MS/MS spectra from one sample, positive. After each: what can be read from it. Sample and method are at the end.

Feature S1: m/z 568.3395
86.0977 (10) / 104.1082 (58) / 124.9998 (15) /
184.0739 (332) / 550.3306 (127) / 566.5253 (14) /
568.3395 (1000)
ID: lysophosphatidylcholine; LPC 22:6; C30H50NO7P; [M+H]+. RT = 1.3 min.
Peaks:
568.3395 precursor
550.3306 C30H49NO6P+ (loss of H2O)
184.0739 C5H15NO4P+
124.9998 C2H6O4P+
104.1082 C5H14NO+

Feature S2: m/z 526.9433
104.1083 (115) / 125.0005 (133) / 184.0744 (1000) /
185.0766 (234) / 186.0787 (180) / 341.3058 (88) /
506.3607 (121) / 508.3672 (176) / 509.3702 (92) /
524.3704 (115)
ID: Unassigned. RT = 2.4 min

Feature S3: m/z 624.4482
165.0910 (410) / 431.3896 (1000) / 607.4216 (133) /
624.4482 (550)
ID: C35H62NO8+; most likely C35H58O8 as [M+NH4]+. No structure assigned. Class: Prenol lipids. RT = 3.1 min.
Peaks:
624.4482 precursor
607.4216 C35H59O8+ (loss of NH3)
431.3896 C29H51O2+ (loss of C6H11NO6)
165.0910 C10H13O2+
Candidates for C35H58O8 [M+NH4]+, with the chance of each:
Cc1c(C)c2c(c(C)c1OC1OC(C(=O)O)C(O)C(O)C1O)CCC(C)(CCCC(C)CCCC(C)CCCC(C)C)O2 (in silico) (0.23)
other (0.77)

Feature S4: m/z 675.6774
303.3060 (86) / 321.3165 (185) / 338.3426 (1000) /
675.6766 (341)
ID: Ion formula C44H87N2O2+; adduct and structure open. Class: Fatty Acyls. RT = 4.5 min.
Peaks:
675.6766 precursor
338.3426 C22H44NO+
321.3165 C22H41O+
303.3060 C22H39+

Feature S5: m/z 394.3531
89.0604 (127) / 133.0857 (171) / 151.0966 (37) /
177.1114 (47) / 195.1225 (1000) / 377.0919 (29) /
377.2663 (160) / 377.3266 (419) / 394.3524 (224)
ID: C21H48NO5+; most likely C21H44O5 as [M+NH4]+. No structure assigned. Class: Organooxygen compounds. RT = 2.2 min.
Peaks:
394.3524 precursor
377.3266 C21H45O5+ (loss of NH3)
195.1225 C8H19O5+ (loss of C13H29N)
Candidates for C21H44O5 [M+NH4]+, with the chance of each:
2-[2-[2-(2-tridecoxyethoxy)ethoxy]ethoxy]ethanol, CCCCCCCCCCCCCOCCOCCOCCOCCO (0.26)
2-[2-[2-[2-(11-methyldodecoxy)ethoxy]ethoxy]ethoxy]ethanol, CC(C)CCCCCCCCCCOCCOCCOCCOCCO (0.03)
other (0.71)

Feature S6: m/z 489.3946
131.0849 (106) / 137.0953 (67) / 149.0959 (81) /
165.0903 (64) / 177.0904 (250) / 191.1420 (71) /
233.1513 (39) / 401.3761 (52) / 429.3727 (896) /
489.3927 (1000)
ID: Ion formula C31H53O4+; adduct and structure open. RT = 5.7 min.
Peaks:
489.3927 precursor
429.3727 C29H49O2+ (loss of C2H4O2)
401.3761 C28H49O+ (loss of C3H4O3)
191.1420 C13H19O+
177.0904 C11H13O2+
165.0903 C10H13O2+
149.0959 C10H13O+
137.0953 C9H13O+
131.0849 C10H11+

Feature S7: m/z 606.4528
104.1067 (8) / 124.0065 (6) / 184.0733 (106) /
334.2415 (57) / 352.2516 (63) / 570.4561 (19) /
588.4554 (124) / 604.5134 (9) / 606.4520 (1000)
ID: [M+H]+ of LPC 24:1, C32H64NO7P (rule-based lipid annotation). Double-bond position and branching are not determined. RT = 4.4 min.
Peaks:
606.4520 precursor
184.0733 C5H15NO4P+
104.1067 C5H14NO+

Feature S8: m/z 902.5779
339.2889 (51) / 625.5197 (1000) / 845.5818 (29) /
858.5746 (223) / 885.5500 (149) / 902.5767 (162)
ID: phosphatidylinositol; PI 38:5; C47H81O13P; [M+NH4]+. Sum composition; the individual chains are not resolved. RT = 5.3 min.
Peaks:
902.5767 precursor
885.5500 C47H82O13P+ (loss of NH3)
339.2889 C21H39O3+

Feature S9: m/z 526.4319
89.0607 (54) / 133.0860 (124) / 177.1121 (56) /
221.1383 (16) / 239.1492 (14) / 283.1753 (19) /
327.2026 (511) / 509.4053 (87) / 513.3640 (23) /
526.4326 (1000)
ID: C27H60NO8+; most likely C27H56O8 as [M+NH4]+. No structure assigned. Class: Organooxygen compounds. RT = 2.0 min.
Peaks:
526.4326 precursor
509.4053 C27H57O8+ (loss of NH3)
327.2026 C14H31O8+ (loss of C13H29N)

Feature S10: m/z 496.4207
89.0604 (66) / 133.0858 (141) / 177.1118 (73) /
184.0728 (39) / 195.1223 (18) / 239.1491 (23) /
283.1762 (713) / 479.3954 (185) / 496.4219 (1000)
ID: C26H58NO7+; most likely C26H54O7 as [M+NH4]+. No structure assigned. RT = 2.5 min.
Peaks:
496.4219 precursor
479.3954 C26H55O7+ (loss of NH3)
283.1762 C12H27O7+
Candidates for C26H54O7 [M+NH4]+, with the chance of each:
3,6,9,12,15,18-Hexaoxadotriacontan-1-ol, CCCCCCCCCCCCCCOCCOCCOCCOCCOCCOCCO (0.30)
CCCCCCCCCCCCC(C)OCCOCCOCCOCCOCCOCCO (in silico) (0.07)
other (0.63)

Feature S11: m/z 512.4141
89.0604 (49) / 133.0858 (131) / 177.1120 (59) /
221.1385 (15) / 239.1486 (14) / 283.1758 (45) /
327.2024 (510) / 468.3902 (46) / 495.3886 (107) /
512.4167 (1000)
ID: C26H58NO8+; most likely C26H54O8 as [M+NH4]+. No structure assigned. Class: Organooxygen compounds. RT = 1.7 min.
Peaks:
512.4167 precursor
495.3886 C26H55O8+ (loss of NH3)
327.2024 C14H31O8+ (loss of C12H27N)
283.1758 C12H27O7+
177.1120 C8H17O4+
133.0858 C6H13O3+
89.0604 C4H9O2+
Candidates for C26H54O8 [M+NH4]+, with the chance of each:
Dodecylheptaglycol, CCCCCCCCCCCCOCCOCCOCCOCCOCCOCCOCCO (0.18)
CCCCCCCCCCC(C)OCCOCCOCCOCCOCCOCCOCCO (in silico) (0.07)
CCCCCCCC(CCCC)OCCOCCOCCOCCOCCOCCOCCO (0.06)
other (0.69)

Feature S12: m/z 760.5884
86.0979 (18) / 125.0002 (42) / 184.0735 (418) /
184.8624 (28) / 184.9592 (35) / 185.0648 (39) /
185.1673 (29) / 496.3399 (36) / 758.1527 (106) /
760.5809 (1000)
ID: PC 34:1, C42H82NO8P, [M+H]+; phosphatidylcholine by its class-specific fragments. RT = 6.8 min.
Peaks:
760.5809 precursor
496.3399 C24H51NO7P+
184.0735 C5H15NO4P+
125.0002 C2H6O4P+
86.0979 C5H12N+

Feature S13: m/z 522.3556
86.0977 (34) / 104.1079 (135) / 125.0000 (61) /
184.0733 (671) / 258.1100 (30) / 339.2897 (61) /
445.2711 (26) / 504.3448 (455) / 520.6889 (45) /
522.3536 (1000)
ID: Fragments are those of a lysophosphatidylcholine. Mass fits LPC 18:1, C26H52NO7P, as [M+H]+. RT = 1.7 min.
Peaks:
522.3536 precursor
504.3448 C26H51NO6P+ (loss of H2O)
339.2897 C21H39O3+ (loss of C5H14NO4P)
258.1100 C8H21NO6P+
184.0733 C5H15NO4P+
125.0000 C2H6O4P+
104.1079 C5H14NO+
86.0977 C5H12N+

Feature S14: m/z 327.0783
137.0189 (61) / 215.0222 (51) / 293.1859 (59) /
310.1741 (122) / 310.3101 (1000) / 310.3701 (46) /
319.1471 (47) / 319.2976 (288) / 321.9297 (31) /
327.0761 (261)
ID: Unknown. RT = 3.9 min

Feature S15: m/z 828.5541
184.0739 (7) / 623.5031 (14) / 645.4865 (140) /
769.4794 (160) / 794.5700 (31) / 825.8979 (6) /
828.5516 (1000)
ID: C46H80NNaO8P+; most likely C46H80NO8P as [M+Na]+. No structure assigned. Class: Glycerophospholipids. RT = 6.1 min.
Peaks:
828.5516 precursor
769.4794 C43H71NaO8P+ (loss of C3H9N)

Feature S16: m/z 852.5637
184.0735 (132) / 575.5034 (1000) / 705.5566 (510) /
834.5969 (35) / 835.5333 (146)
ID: phosphatidylinositol; PI 34:2; C43H79O13P; [M+NH4]+. RT = 5.3 min.
Peaks:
835.5333 C43H80O13P+ (loss of NH3)
705.5566 C39H77O10+ (loss of C4H6NO3P)
575.5034 C37H67O4+

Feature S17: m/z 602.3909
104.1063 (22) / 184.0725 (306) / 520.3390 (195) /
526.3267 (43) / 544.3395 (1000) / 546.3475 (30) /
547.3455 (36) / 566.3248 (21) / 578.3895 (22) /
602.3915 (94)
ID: Not annotated. RT = 1.2 min

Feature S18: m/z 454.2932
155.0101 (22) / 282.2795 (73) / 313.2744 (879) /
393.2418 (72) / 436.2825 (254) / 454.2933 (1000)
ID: lysophosphatidylethanolamine; LPE 16:0; C21H44NO7P; [M+H]+. RT = 1.7 min.
Peaks:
454.2933 precursor
436.2825 C21H43NO6P+ (loss of H2O)
393.2418 C19H38O6P+ (loss of C2H7NO)
313.2744 C19H37O3+ (loss of C2H8NO4P)
282.2795 C18H36NO+ (loss of C3H9O6P)

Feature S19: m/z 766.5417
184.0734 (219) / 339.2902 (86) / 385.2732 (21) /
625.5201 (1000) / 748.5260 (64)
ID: Ion formula C43H77NO8P+; adduct and structure open. Class: Glycerophospholipids. RT = 6.5 min.
Peaks:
748.5260 C43H75NO7P+ (loss of H2O)
625.5201 C41H69O4+ (loss of C2H8NO4P)
339.2902 C21H39O3+
184.0734 C5H15NO4P+

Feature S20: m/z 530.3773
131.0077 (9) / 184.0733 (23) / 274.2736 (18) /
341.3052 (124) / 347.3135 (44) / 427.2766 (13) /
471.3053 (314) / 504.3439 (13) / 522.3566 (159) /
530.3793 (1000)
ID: Unassigned. RT = 2.3 min

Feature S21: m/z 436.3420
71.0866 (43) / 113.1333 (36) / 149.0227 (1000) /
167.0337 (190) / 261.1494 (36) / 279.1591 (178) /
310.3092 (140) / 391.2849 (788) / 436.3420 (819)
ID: C26H46NO4+; most likely C26H42O4 as [M+NH4]+. No structure assigned. RT = 3.6 min.
Peaks:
436.3420 precursor
391.2849 C24H39O4+ (loss of C2H7N)
310.3092 C20H40NO+ (loss of C6H6O3)
279.1591 C16H23O4+ (loss of C10H23N)
167.0337 C8H7O4+
149.0227 C8H5O3+
71.0866 C5H11+

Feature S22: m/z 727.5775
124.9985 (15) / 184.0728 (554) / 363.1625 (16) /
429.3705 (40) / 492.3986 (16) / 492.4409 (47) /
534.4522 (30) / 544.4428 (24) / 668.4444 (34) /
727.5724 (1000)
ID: SM 36:3;O2, C41H79N2O6P, [M+H]+; sphingomyelin by its class-specific fragments. Sum composition; the individual chains are not resolved. RT = 5.5 min.
Peaks:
727.5724 precursor
492.4409 C31H58NO3+
184.0728 C5H15NO4P+

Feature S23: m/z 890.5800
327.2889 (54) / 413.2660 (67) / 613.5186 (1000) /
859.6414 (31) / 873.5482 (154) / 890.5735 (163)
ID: PI 37:4, C46H81O13P, [M+NH4]+; phosphatidylinositol by its class-specific fragments. Only the total of carbons and double bonds is known. RT = 5.5 min.
Peaks:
890.5735 precursor
873.5482 C46H82O13P+ (loss of NH3)
327.2889 C20H39O3+

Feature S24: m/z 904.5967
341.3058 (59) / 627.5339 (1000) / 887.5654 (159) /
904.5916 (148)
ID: C47H87NO13P+; most likely C47H83O13P as [M+NH4]+. No structure assigned. Class: Glycerophospholipids. RT = 5.9 min.
Peaks:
904.5916 precursor
887.5654 C47H84O13P+ (loss of NH3)
341.3058 C21H41O3+

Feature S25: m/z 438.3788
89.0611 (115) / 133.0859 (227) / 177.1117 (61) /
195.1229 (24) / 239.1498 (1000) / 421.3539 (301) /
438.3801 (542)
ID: C23H52NO6+; most likely C23H48O6 as [M+NH4]+. No structure assigned. Class: Organooxygen compounds. RT = 2.1 min.
Peaks:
438.3801 precursor
421.3539 C23H49O6+ (loss of NH3)
239.1498 C10H23O6+ (loss of C13H29N)
Candidates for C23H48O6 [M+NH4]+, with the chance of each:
2-[2-[2-[2-(2-tridecoxyethoxy)ethoxy]ethoxy]ethoxy]ethanol, CCCCCCCCCCCCCOCCOCCOCCOCCOCCO (0.20)
CCCCCCCCCCCC(C)OCCOCCOCCOCCOCCO (in silico) (0.08)
CC(C)CC(C)CCCC(C)CCOCCOCCOCCOCCOCCO (0.03)
other (0.69)

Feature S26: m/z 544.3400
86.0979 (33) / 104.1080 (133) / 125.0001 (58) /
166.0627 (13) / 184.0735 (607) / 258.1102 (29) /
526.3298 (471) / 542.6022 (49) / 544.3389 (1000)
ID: Fragments are those of a lysophosphatidylcholine. Mass fits LPC 20:4, C28H50NO7P, as [M+H]+. RT = 1.4 min.
Peaks:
544.3389 precursor
526.3298 C28H49NO6P+ (loss of H2O)
258.1102 C8H21NO6P+
184.0735 C5H15NO4P+
125.0001 C2H6O4P+
104.1080 C5H14NO+
86.0979 C5H12N+

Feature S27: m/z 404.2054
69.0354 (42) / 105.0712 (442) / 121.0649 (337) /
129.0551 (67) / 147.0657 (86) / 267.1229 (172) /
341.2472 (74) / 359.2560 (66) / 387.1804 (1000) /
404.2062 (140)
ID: C22H30NO6+; most likely C22H26O6 as [M+NH4]+. No structure assigned. RT = 0.5 min.
Peaks:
404.2062 precursor
387.1804 C22H27O6+ (loss of NH3)
267.1229 C14H19O5+ (loss of C8H11NO)
147.0657 C6H11O4+
129.0551 C6H9O3+
121.0649 C8H9O+
105.0712 C8H9+
Candidates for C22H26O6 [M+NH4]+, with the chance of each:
Cc1ccc(C2OC3COC(c4ccc(C)cc4)OC3C(C(O)CO)O2)cc1 (0.47)
Cc1cccc(C2OC3COC(c4cccc(C)c4)OC3C(C(O)CO)O2)c1 (0.06)
Cc1ccccc1C1OC2COC(c3ccccc3C)OC2C(C(O)CO)O1 (0.05)
Cc1ccc(C2OCC(C3OC(c4ccc(C)cc4)OC3C(O)CO)O2)cc1 (0.04)
other (0.38)

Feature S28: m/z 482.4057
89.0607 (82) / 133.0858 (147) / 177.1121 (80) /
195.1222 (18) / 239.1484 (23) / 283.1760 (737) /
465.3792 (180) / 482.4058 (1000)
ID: C25H56NO7+; most likely C25H52O7 as [M+NH4]+. No structure assigned. Class: Organooxygen compounds. RT = 2.1 min.
Peaks:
482.4058 precursor
465.3792 C25H53O7+ (loss of NH3)
283.1760 C12H27O7+ (loss of C13H29N)
Candidates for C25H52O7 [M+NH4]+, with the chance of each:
CCCCCCCCCCCCCOCCOCCOCCOCCOCCOCCO (0.22)
CCCCCCCCCCCC(C)OCCOCCOCCOCCOCCOCCO (in silico) (0.10)
other (0.68)

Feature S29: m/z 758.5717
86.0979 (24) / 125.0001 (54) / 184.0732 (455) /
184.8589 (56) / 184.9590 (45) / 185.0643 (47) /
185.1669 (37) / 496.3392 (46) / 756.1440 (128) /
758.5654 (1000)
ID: Level 3: PC 34:2 | C42H80NO8P | [M+H]+. Only the total of carbons and double bonds is known. RT = 6.3 min.
Peaks:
758.5654 precursor
496.3392 C24H51NO7P+
184.0732 C5H15NO4P+
125.0001 C2H6O4P+
86.0979 C5H12N+

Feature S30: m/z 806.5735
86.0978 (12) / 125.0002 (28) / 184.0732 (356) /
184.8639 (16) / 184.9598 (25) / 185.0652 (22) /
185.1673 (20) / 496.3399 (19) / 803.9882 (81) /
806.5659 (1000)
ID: Fragments are those of a phosphatidylcholine. Mass fits PC 38:6, C46H80NO8P, as [M+H]+. Sum composition; the individual chains are not resolved. RT = 6.2 min.
Peaks:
806.5659 precursor
184.0732 C5H15NO4P+
125.0002 C2H6O4P+

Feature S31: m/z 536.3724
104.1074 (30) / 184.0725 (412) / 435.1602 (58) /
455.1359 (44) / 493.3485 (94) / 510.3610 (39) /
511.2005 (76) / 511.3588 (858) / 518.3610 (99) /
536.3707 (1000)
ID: lysophosphatidylcholine; LPC 19:1; C27H54NO7P; [M+H]+. RT = 2.1 min.
Peaks:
536.3707 precursor
518.3610 C27H53NO6P+ (loss of H2O)
510.3610 C25H53NO7P+ (loss of C2H2)
184.0725 C5H15NO4P+

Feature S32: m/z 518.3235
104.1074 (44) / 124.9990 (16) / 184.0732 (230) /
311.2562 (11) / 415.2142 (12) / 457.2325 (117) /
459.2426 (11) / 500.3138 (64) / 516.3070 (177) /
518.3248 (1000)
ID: Lipid: LPC 18:3 (C26H48NO7P, [M+H]+). RT = 1.1 min.
Peaks:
518.3248 precursor
500.3138 C26H47NO6P+ (loss of H2O)
311.2562 C19H35O3+
184.0732 C5H15NO4P+
124.9990 C2H6O4P+
104.1074 C5H14NO+

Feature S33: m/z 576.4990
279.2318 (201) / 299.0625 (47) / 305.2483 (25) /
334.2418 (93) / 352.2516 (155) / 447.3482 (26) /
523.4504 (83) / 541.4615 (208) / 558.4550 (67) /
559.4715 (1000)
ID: C36H66NO4+; most likely C36H62O4 as [M+NH4]+. No structure assigned. RT = 4.5 min.
Peaks:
559.4715 C36H63O4+ (loss of NH3)
541.4615 C36H61O3+ (loss of H2O + NH3)
523.4504 C36H59O2+ (loss of 2 H2O + NH3)
352.2516 C20H34NO4+
334.2418 C20H32NO3+
279.2318 C18H31O2+

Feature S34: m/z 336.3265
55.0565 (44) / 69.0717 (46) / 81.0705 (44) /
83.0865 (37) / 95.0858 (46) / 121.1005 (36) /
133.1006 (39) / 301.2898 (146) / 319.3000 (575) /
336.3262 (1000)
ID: Ion formula C22H42NO+; adduct and structure open. RT = 3.9 min.
Peaks:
336.3262 precursor
319.3000 C22H39O+ (loss of NH3)
301.2898 C22H37+ (loss of H2O + NH3)
133.1006 C10H13+
121.1005 C9H13+
95.0858 C7H11+
83.0865 C6H11+
81.0705 C6H9+

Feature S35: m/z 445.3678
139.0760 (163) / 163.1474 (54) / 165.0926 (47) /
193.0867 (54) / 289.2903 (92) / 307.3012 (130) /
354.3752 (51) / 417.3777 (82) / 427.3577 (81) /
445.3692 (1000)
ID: Ion formula C29H49O3+; adduct and structure open. RT = 5.1 min.
Peaks:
445.3692 precursor
427.3577 C29H47O2+ (loss of H2O)
417.3777 C28H49O2+ (loss of CO)
307.3012 C21H39O+ (loss of C8H10O2)
289.2903 C21H37+ (loss of C8H12O3)
193.0867 C11H13O3+
165.0926 C10H13O2+
163.1474 C12H19+
139.0760 C8H11O2+

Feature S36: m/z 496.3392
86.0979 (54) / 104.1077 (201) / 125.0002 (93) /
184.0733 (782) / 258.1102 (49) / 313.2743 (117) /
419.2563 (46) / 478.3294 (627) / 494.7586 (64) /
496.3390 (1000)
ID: Fragments are those of a lysophosphatidylcholine. Mass fits LPC 16:0, C24H50NO7P, as [M+H]+. Branching and the place of the chain on the backbone are not determined. RT = 1.6 min.
Peaks:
496.3390 precursor
478.3294 C24H49NO6P+ (loss of H2O)
419.2563 C21H40O6P+ (loss of C3H11NO)
313.2743 C19H37O3+ (loss of C5H14NO4P)
258.1102 C8H21NO6P+
184.0733 C5H15NO4P+
125.0002 C2H6O4P+
104.1077 C5H14NO+
86.0979 C5H12N+

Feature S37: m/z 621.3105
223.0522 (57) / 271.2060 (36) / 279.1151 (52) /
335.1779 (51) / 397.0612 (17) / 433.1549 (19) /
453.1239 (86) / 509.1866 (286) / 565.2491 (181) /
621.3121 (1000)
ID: C33H51O7P2+; most likely C33H50O7P2 as [M+H]+. No structure assigned. Class: Benzene and substituted derivatives. RT = 4.9 min.
Peaks:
621.3121 precursor
565.2491 C29H43O7P2+ (loss of C4H8)
509.1866 C25H35O7P2+ (loss of C8H16)
453.1239 C21H27O7P2+ (loss of C12H24)
433.1549 C19H31O7P2+ (loss of C14H20)
397.0612 C17H19O7P2+
271.2060 C19H27O+
Candidates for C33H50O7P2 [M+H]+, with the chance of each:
CC(C)(C)c1ccc(OP2OCC3(CO2)COP(=O)(Oc2ccc(C(C)(C)C)cc2C(C)(C)C)OC3)c(C(C)(C)C)c1 (0.30)
CC(C)(C)c1ccc(OP2(=O)OCC3(CO2)COP(=O)(c2ccc(C(C)(C)C)cc2C(C)(C)C)OC3)c(C(C)(C)C)c1 (in silico) (0.04)
other (0.66)

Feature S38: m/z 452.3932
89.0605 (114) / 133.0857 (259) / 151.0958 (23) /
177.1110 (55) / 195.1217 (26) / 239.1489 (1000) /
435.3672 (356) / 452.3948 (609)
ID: C24H54NO6+; most likely C24H50O6 as [M+NH4]+. No structure assigned. Class: Organooxygen compounds. RT = 2.6 min.
Peaks:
452.3948 precursor
435.3672 C24H51O6+ (loss of NH3)
239.1489 C10H23O6+
Candidates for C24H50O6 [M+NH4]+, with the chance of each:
CCCCCCCCCCCCCCOCCOCCOCCOCCOCCO (0.43)
CCCCCCCCCCCCC(C)OCCOCCOCCOCCOCCO (in silico) (0.05)
other (0.52)

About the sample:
Species: Mus musculus
Preparation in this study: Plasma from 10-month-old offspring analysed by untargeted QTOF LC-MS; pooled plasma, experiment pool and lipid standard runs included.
Study design: Mouse dams were fed control, Mediterranean or Western high-fat diets, with or without bisphenol A, before and during pregnancy and lactation. Offspring were weaned onto control diet and their plasma was profiled by untargeted LC-MS at 10 months. The study asks whether prenatal diet affects metabolic programming.
Time: 10 months
Treatment: maternal Mediterranean high-fat diet, no BPA
Material: plasma
Title: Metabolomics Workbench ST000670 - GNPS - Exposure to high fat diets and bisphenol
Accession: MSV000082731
